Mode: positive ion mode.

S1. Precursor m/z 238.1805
87.9771 (6), 137.0598 (8, C8H9O2+ (loss of C6H15N)), 137.0960 (8, C9H13O+ (loss of C5H11NO)), 147.0804 (4), 151.0754 (22, C9H11O2+ (loss of C5H13N)), 165.0910 (100, C10H13O2+ (loss of C4H11N)), 179.0930 (4), 221.1536 (49, C14H21O2+ (loss of NH3))
-> Ion formula C14H24NO2+; adduct and structure open. tR 613 s.

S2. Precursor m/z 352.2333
81.0701 (13, C6H9+), 83.0857 (18, C6H11+), 89.0598 (23, C4H9O2+), 99.0805 (12, C6H11O+), 103.0389 (18, C4H7O3+), 123.1168 (27, C9H15+), 133.0860 (10, C6H13O3+), 155.1431 (72, C10H19O+ (loss of C6H15NO6)), 185.1536 (100, C11H21O2+ (loss of C5H13NO5)), 335.2783 (9)
-> C16H34NO7+; most likely C16H30O7 as [M+NH4]+. No structure assigned. Class: Carboxylic acids and derivatives. tR 622 s.

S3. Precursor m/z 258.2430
80.9478 (6), 212.2373 (8, C14H30N+ (loss of CH2O2)), 230.2479 (91, C14H32NO+ (loss of CO)), 240.2322 (39, C15H30NO+ (loss of H2O)), 241.2164 (6, C15H29O2+ (loss of NH3)), 258.2428 (100, C15H32NO2+ (precursor))
-> C15H32NO2+; most likely C15H31NO2 as [M+H]+. No structure assigned. tR 623 s.

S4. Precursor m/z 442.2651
81.0700 (10, C6H9+), 83.0857 (13, C6H11+), 99.0806 (7, C6H11O+), 103.0390 (85, C4H7O3+), 123.1168 (24, C9H15+), 155.1431 (98, C10H19O+), 173.1537 (20, C10H21O2+), 185.1537 (100, C11H21O2+), 203.1645 (15, C11H23O3+), 215.1641 (20, C12H23O3+)
-> Ion formula C19H40NO10+; adduct and structure open. tR 625 s.

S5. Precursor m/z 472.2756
81.0700 (7, C6H9+), 83.0858 (9, C6H11+), 99.0805 (9, C6H11O+), 103.0390 (100, C4H7O3+), 123.1168 (25, C9H15+), 155.1431 (88, C10H19O+), 173.1539 (17, C10H21O2+), 185.1535 (96, C11H21O2+), 203.1636 (16, C11H23O3+), 215.1646 (21, C12H23O3+)
-> C20H42NO11+; most likely C20H38O11 as [M+NH4]+. No structure assigned. tR 627 s.

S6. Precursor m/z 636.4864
89.0596 (17), 124.0061 (29, C2H6NO3S+), 154.0170 (16, C3H8NO4S+), 177.1270 (26, C12H17O+), 217.1224 (52, C14H17O2+), 278.2842 (61, C19H36N+), 360.2567 (78, C19H38NO3S+), 378.2675 (100, C19H40NO4S+), 600.4653 (26, C34H66NO5S+ (loss of 2 H2O)), 618.4752 (35, C34H68NO6S+ (loss of H2O))
-> C34H70NO7S+; most likely C34H69NO7S as [M+H]+. No structure assigned. tR 627 s.

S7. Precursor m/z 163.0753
105.0335 (100, C7H5O+ (loss of C3H6O)), 122.0713 (9), 123.0789 (5), 163.0765 (26, C10H11O2+ (precursor))
-> C10H11O2+; most likely C10H10O2 as [M+H]+. No structure assigned. tR 628 s.
Structure candidates for C10H10O2 [M+H]+, most likely first: Benzoylacetone, CC(=O)CC(=O)c1ccccc1 (30%) | Allyl benzoate, C=CCOC(=O)c1ccccc1 (19%) | 1-(7-methoxycyclohepta-1,3,4,6-tetraen-1-yl)ethanone, COC1=CC=C=CC=C1C(C)=O (13%) | none of these (38%)

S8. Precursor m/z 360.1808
87.0441 (6, C4H7O2+), 103.0390 (9, C4H7O3+), 105.0335 (39, C7H5O+), 163.0753 (100, C10H11O2+ (loss of C10H15NO3))
-> Ion formula C20H26NO5+; adduct and structure open. tR 629 s.

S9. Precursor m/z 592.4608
89.0598 (18), 95.0856 (10, C7H11+), 109.1012 (9, C8H13+), 124.0063 (36, C2H6NO3S+), 133.0858 (10), 252.2688 (11, C17H34N+), 334.2410 (100, C17H36NO3S+), 352.2516 (74, C17H38NO4S+), 556.4390 (15, C32H62NO4S+ (loss of 2 H2O)), 574.4495 (35, C32H64NO5S+ (loss of H2O))
-> C32H66NO6S+; most likely C32H65NO6S as [M+H]+. No structure assigned. tR 630 s.
Structure candidates for C32H65NO6S [M+H]+, most likely first: CC(C)CCCCCCCCCCCC(O)C(CS(=O)(=O)O)NC(=O)C(O)CCCCCCCCCCC(C)C (23%) | CCCCCCCCCCCCCCC(O)C(CS(=O)(=O)O)NC(=O)C(O)CCCCCCCCCCCCC (3%) | none of these (74%)

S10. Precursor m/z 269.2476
83.0856 (25, C6H11+ (loss of C11H22O2)), 95.0855 (35, C7H11+ (loss of C10H22O2)), 109.1012 (100, C8H13+ (loss of C9H20O2)), 111.1170 (23, C8H15+ (loss of C9H18O2)), 123.1168 (69, C9H15+ (loss of C8H18O2)), 127.1117 (23, C8H15O+ (loss of C9H18O)), 137.1324 (43, C10H17+ (loss of C7H16O2)), 149.1326 (25), 163.1482 (22), 191.1793 (29, C14H23+ (loss of C3H10O2))
-> C17H33O2+; most likely C17H32O2 as [M+H]+. No structure assigned. tR 632 s.

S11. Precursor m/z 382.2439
81.0700 (14, C6H9+), 83.0856 (20, C6H11+), 103.0390 (29, C4H7O3+), 107.0856 (14, C8H11+), 123.1168 (23, C9H15+), 125.0960 (19, C8H13O+), 143.1067 (44, C8H15O2+), 155.1431 (69, C10H19O+), 161.1328 (13, C12H17+), 185.1536 (100, C11H21O2+ (loss of C6H15NO6))
-> C17H36NO8+; most likely C17H32O8 as [M+NH4]+. No structure assigned. tR 633 s.

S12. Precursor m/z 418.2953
109.1012 (15, C8H13+), 131.0491 (13, C9H7O+), 139.0754 (11, C8H11O2+), 149.1325 (12, C11H17+), 151.1481 (12, C11H19+), 167.1428 (10, C11H19O+), 187.1116 (19, C13H15O+), 195.1378 (100, C12H19O2+), 327.1954 (49), 383.2573 (11, C25H35O3+ (loss of H2O + NH3))
-> C25H40NO4+; most likely C25H36O4 as [M+NH4]+. No structure assigned. tR 636 s.

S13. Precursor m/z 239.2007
89.0598 (43), 97.0648 (25, C6H9O+ (loss of C9H18O)), 99.0441 (56, C5H7O2+ (loss of C10H20)), 101.0962 (39, C6H13O+ (loss of C9H14O)), 127.0753 (30, C7H11O2+ (loss of C8H16)), 133.0858 (17), 139.1117 (54, C9H15O+ (loss of C6H12O)), 167.1431 (23, C11H19O+ (loss of C4H8O)), 221.1901 (24, C15H25O+ (loss of H2O)), 239.2005 (100, C15H27O2+ (precursor))
-> Ion formula C15H27O2+; adduct and structure open. tR 638 s.

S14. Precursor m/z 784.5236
81.0700 (18, C6H9+), 83.0855 (12, C6H11+), 85.1011 (16, C6H13+), 89.0597 (12, C4H9O2+), 95.0855 (34, C7H11+), 109.1012 (19, C8H13+), 211.2051 (15, C14H27O+), 285.2422 (100, C17H33O3+), 313.2737 (96, C19H37O3+), 523.4719 (65, C33H63O4+)
-> Head-group and chain ions give sulfoquinovosyldiacylglycerol: SQDG 14:0_16:0, C39H74O12S, [M+NH4]+. tR 641 s.

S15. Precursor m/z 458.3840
83.0856 (24, C6H11+), 87.0441 (7, C4H7O2+), 100.1121 (13, C6H14N+), 118.1226 (77, C6H16NO+), 144.1015 (6, C7H14NO2+), 153.1273 (6, C10H17O+), 171.1379 (12, C10H19O2+), 270.2427 (100, C16H32NO2+ (loss of C10H20O3)), 288.2527 (17, C16H34NO3+ (loss of C10H18O2)), 458.3849 (6, C26H52NO5+ (precursor))
-> Ion formula C26H52NO5+; adduct and structure open. tR 656 s.

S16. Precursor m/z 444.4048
81.0700 (5, C6H9+), 89.0598 (4), 121.1011 (14, C9H13+), 139.1116 (24, C9H15O+), 185.1171 (10, C10H17O3+), 203.1276 (100, C10H19O4+), 315.2534 (4, C18H35O4+ (loss of C8H19N))
-> C26H54NO4+; most likely C26H50O4 as [M+NH4]+. No structure assigned. tR 657 s.
Structure candidates for C26H50O4 [M+NH4]+, most likely first: Dioctyl sebacate, CCCCCCCCOC(=O)CCCCCCCCC(=O)OCCCCCCCC (27%) | dioctan-3-yl decanedioate, CCCCCC(CC)OC(=O)CCCCCCCCC(=O)OC(CC)CCCCC (6%) | 10-O-octan-3-yl 1-O-octyl decanedioate, CCCCCCCCOC(=O)CCCCCCCCC(=O)OC(CC)CCCCC (5%) | bis (2ethylhexyl) sebacate, CCCCC(CC)COC(=O)CCCCCCCCC(=O)OCC(CC)CCCC (5%) | dioctan-2-yl decanedioate, CCCCCCC(C)OC(=O)CCCCCCCCC(=O)OC(C)CCCCCC (4%) | none of these (53%)

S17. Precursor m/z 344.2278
87.0441 (8, C4H7O2+), 89.0597 (100, C4H9O2+), 133.0858 (74, C6H13O3+), 177.1120 (19, C8H17O4+ (loss of C6H17NO4)), 327.2012 (46, C14H31O8+ (loss of NH3))
-> heptaethylene glycol, OCCOCCOCCOCCOCCOCCOCCO or a close isomer (C14H30O8, [M+NH4]+). Class: Organooxygen compounds. tR 661 s.
Structure candidates for C14H30O8 [M+NH4]+, most likely first: heptaethylene glycol, OCCOCCOCCOCCOCCOCCOCCO (48%) | none of these (52%)

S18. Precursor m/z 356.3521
83.0857 (28, C6H11+), 89.0599 (32), 91.0574 (22), 97.1011 (32, C7H13+), 111.1168 (22, C8H15+), 133.0861 (22), 283.1747 (32), 303.3056 (26, C22H39+ (loss of 2 H2O + NH3)), 321.3142 (32, C22H41O+ (loss of H2O + NH3)), 338.3415 (100, C22H44NO+ (loss of H2O))
-> Ion formula C22H46NO2+; adduct and structure open. tR 672 s.

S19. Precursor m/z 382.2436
81.0699 (9, C6H9+), 83.0856 (19, C6H11+), 99.0803 (7, C6H11O+), 103.0389 (31, C4H7O3+), 123.1169 (19, C9H15+), 155.1430 (59, C10H19O+), 173.1537 (11, C10H21O2+), 185.1536 (100, C11H21O2+ (loss of C6H15NO6)), 203.1636 (9, C11H23O3+ (loss of C6H13NO5)), 215.1640 (8, C12H23O3+ (loss of C5H13NO5))
-> C17H36NO8+; most likely C17H32O8 as [M+NH4]+. No structure assigned. tR 674 s.

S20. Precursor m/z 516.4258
81.0698 (8, C6H9+), 85.1012 (6, C6H13+), 89.0597 (6), 95.0854 (8, C7H11+), 109.1012 (14, C8H13+), 127.1117 (34, C8H15O+), 155.1432 (15, C10H19O+), 327.2526 (50, C19H35O4+ (loss of C10H23NO2)), 355.2843 (100, C21H39O4+ (loss of C8H19NO2)), 419.3755 (6)
-> C29H58NO6+; most likely C29H54O6 as [M+NH4]+. No structure assigned. tR 675 s.

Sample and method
MS platform: Q Exactive
Method: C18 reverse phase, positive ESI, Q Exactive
Run type: blank
Title: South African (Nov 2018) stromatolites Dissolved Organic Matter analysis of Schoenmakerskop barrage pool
